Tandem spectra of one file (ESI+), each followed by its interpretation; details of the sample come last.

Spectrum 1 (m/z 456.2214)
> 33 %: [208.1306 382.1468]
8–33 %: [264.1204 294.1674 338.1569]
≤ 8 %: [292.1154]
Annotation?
Unassigned. Retention time: 6.3 min.

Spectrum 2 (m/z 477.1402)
> 33 %: [327.0858 [C18H15O6+] 357.0967 [C19H17O7+] 381.0974 [C21H17O7+ (loss of C2H8O4)]]
8–33 %: [273.0390 [C14H9O6+] 285.0385 [C15H9O6+] 315.0508 339.0486 353.1021 [C20H17O6+] 393.0961 [C22H17O7+ (loss of CH8O4)] 405.0953 [C23H17O7+ (loss of H8O4)] 423.1063 [C23H19O8+ (loss of 3 H2O)] 441.1186 [C23H21O9+ (loss of 2 H2O)]]
≤ 8 %: [327.0493 [C17H11O7+] 339.0861 [C19H15O6+] 353.0650 367.1180 [C21H19O6+] 369.0593 395.1123 [C22H19O7+ (loss of CH6O4)]]
Identity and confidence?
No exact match. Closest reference: 2-C-beta-Glucofuranosylmangiferin, O=c1c2cc(O)c(O)cc2oc2cc(O)c(C3OC(C(O)CO)C(O)C3O)c(O)c12 ([M+H]+ 423.0922), shifted by +54.0470 (+C4H6). (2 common, 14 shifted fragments) So [M+H]+ of C23H24O11. Treat the relationship as a lead only. Retention time: 6.2 min.

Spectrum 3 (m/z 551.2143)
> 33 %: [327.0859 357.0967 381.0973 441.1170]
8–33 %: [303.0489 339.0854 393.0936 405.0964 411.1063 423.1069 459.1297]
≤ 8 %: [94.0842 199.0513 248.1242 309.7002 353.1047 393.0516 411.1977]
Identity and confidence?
Not annotated. Retention time: 6.1 min.

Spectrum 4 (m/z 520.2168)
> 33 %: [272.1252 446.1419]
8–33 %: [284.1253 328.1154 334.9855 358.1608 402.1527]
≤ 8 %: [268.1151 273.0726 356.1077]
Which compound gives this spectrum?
No annotation. Retention time: 6.2 min.

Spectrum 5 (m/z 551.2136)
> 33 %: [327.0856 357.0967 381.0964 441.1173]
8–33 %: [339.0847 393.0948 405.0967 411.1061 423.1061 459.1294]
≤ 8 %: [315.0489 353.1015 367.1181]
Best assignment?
Unassigned. Retention time: 6.1 min.

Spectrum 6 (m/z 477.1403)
> 33 %: [327.0858 [C18H15O6+] 381.0974 [C21H17O7+ (loss of C2H8O4)]]
8–33 %: [315.0490 357.0964 [C19H17O7+] 393.0967 [C22H17O7+ (loss of CH8O4)] 405.0959 [C23H17O7+ (loss of H8O4)] 423.1068 [C23H19O8+ (loss of 3 H2O)] 441.1179 [C23H21O9+ (loss of 2 H2O)]]
≤ 8 %: [285.0390 [C15H9O6+] 315.0859 [C17H15O6+] 339.0490 339.0865 [C19H15O6+] 353.0695 353.1013 [C20H17O6+] 367.1172 [C21H19O6+] 395.1117 [C22H19O7+ (loss of CH6O4)] 411.1061 [C22H19O8+ (loss of CH6O3)] 459.1274 [C23H23O10+ (loss of H2O)]]
Best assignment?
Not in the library, but it fragments like 2-C-beta-Glucofuranosylmangiferin (O=c1c2cc(O)c(O)cc2oc2cc(O)c(C3OC(C(O)CO)C(O)C3O)c(O)c12) offset by +54.0470 = +C4H6. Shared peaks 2, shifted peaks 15. Ion C23H25O11+, neutral C23H24O11. The scaffold is a hypothesis. Retention time: 6.1 min.

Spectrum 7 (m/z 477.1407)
> 33 %: [327.0859 [C18H15O6+] 357.0965 [C19H17O7+] 381.0977 [C21H17O7+ (loss of C2H8O4)]]
8–33 %: [315.0498 [C16H11O7+] 334.9559 334.9955 353.1024 [C20H17O6+] 367.1162 [C21H19O6+] 393.0967 [C22H17O7+ (loss of CH8O4)] 405.0967 [C23H17O7+ (loss of H8O4)] 411.1051 423.1072 [C23H19O8+ (loss of 3 H2O)] 441.1179 [C23H21O9+ (loss of 2 H2O)]]
≤ 8 %: [142.0867 339.0498 339.0868 [C19H15O6+] 353.0640 381.0565]
What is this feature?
C23H25O11+; most likely C23H24O11 as [M+H]+. No structure assigned. Estimated probability 0.96. Retention time: 6.1 min.

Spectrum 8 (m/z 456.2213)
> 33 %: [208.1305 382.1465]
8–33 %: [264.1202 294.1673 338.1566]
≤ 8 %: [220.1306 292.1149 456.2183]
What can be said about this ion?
Not annotated. Retention time: 6.3 min.

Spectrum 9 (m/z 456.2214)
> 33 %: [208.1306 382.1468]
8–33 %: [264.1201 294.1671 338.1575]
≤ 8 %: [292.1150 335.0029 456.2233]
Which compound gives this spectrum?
Unassigned. Retention time: 6.4 min.

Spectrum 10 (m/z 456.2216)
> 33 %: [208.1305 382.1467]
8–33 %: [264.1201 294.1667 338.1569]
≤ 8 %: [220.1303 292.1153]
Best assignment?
No confident match or formula. Retention time: 6.3 min.

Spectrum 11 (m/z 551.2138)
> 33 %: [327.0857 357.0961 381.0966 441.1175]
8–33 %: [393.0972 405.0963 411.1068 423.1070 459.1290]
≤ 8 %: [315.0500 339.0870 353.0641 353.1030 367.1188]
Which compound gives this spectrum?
Unknown. Retention time: 6.1 min.

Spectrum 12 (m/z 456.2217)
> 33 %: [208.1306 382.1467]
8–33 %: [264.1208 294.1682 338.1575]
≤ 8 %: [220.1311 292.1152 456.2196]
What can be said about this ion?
Not annotated. Retention time: 6.3 min.

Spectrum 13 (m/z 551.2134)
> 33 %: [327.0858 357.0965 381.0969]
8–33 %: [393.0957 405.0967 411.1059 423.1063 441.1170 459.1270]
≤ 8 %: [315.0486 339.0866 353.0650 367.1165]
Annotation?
Unknown. Retention time: 6.1 min.

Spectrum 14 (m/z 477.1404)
> 33 %: [327.0856 [C18H15O6+] 357.0973 [C19H17O7+] 381.0977 [C21H17O7+ (loss of C2H8O4)]]
8–33 %: [273.0391 [C14H9O6+] 285.0379 315.0494 327.0486 [C17H11O7+] 339.0492 353.1021 [C20H17O6+] 393.0963 [C22H17O7+ (loss of CH8O4)] 405.0948 411.1076 [C22H19O8+ (loss of CH6O3)] 423.1053 441.1181 [C23H21O9+ (loss of 2 H2O)]]
≤ 8 %: [311.0526 357.0592 [C18H13O8+] 381.0575 459.1278 [C23H23O10+ (loss of H2O)]]
Identity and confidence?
Level 3: related to the [M+H]+ ion of 2-C-beta-Glucofuranosylmangiferin, O=c1c2cc(O)c(O)cc2oc2cc(O)c(C3OC(C(O)CO)C(O)C3O)c(O)c12, with +C4H6 (+54.0470 Da). 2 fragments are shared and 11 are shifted. So [M+H]+ of C23H24O11. The scaffold is a hypothesis. Retention time: 6.2 min.

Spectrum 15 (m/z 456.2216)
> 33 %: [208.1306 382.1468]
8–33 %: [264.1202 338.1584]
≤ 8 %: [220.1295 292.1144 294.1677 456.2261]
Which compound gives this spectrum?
Not annotated. Retention time: 6.2 min.

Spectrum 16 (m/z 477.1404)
> 33 %: [327.0857 [C18H15O6+] 381.0973 [C21H17O7+ (loss of C2H8O4)]]
8–33 %: [315.0496 353.1024 [C20H17O6+] 357.0968 [C19H17O7+] 367.1180 [C21H19O6+] 393.0956 [C22H17O7+ (loss of CH8O4)] 405.0963 [C23H17O7+ (loss of H8O4)] 423.1061 [C23H19O8+ (loss of 3 H2O)] 441.1172 [C23H21O9+ (loss of 2 H2O)]]
≤ 8 %: [285.0388 [C15H9O6+] 335.0145 339.0488 339.0867 [C19H15O6+] 353.0641 395.1111 [C22H19O7+ (loss of CH6O4)] 411.1061 [C22H19O8+ (loss of CH6O3)]]
Identity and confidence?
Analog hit: 2-C-beta-Glucofuranosylmangiferin | O=c1c2cc(O)c(O)cc2oc2cc(O)c(C3OC(C(O)CO)C(O)C3O)c(O)c12 | [M+H]+ | delta +54.0470 | +C4H6. (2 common, 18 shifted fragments) So [M+H]+ of C23H24O11. The scaffold is a hypothesis. Retention time: 6.1 min.

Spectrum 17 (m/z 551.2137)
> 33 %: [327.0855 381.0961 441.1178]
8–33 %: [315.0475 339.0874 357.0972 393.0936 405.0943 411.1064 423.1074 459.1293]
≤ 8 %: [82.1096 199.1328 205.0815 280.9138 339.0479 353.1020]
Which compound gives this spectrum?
No confident match or formula. Retention time: 6.2 min.

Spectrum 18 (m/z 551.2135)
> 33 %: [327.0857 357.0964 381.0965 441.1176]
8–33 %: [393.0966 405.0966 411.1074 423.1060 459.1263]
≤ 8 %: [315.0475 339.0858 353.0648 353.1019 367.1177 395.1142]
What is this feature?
No confident match or formula. Retention time: 6.1 min.

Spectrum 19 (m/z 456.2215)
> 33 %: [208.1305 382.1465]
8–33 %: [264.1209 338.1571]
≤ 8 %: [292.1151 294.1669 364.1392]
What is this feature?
No annotation. Retention time: 6.2 min.

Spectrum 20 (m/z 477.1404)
> 33 %: [327.0859 [C18H15O6+] 381.0974 [C21H17O7+ (loss of C2H8O4)]]
8–33 %: [315.0486 353.1023 [C20H17O6+] 357.0964 [C19H17O7+] 367.1165 [C21H19O6+] 393.0972 [C22H17O7+ (loss of CH8O4)] 405.0967 [C23H17O7+ (loss of H8O4)] 411.1065 [C22H19O8+ (loss of CH6O3)] 423.1068 [C23H19O8+ (loss of 3 H2O)] 441.1181 [C23H21O9+ (loss of 2 H2O)]]
≤ 8 %: [311.0536 315.0830 334.9919 339.0479 339.0856 [C19H15O6+] 353.0636 395.1118 [C22H19O7+ (loss of CH6O4)]]
Which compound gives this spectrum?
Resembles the [M+H]+ spectrum of 2-C-beta-Glucofuranosylmangiferin (O=c1c2cc(O)c(O)cc2oc2cc(O)c(C3OC(C(O)CO)C(O)C3O)c(O)c12, m/z 423.0922); the precursor differs by +C4H6. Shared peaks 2, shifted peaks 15. So [M+H]+ of C23H24O11. The scaffold is a hypothesis. Retention time: 6.1 min.

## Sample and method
Sample origin: Iris germanica
Instrument: Orbitrap Fusion
Material: leaf
Setting: botanical garden, adult live plants
Dataset: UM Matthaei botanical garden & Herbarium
Tags: Plant peptides
Repository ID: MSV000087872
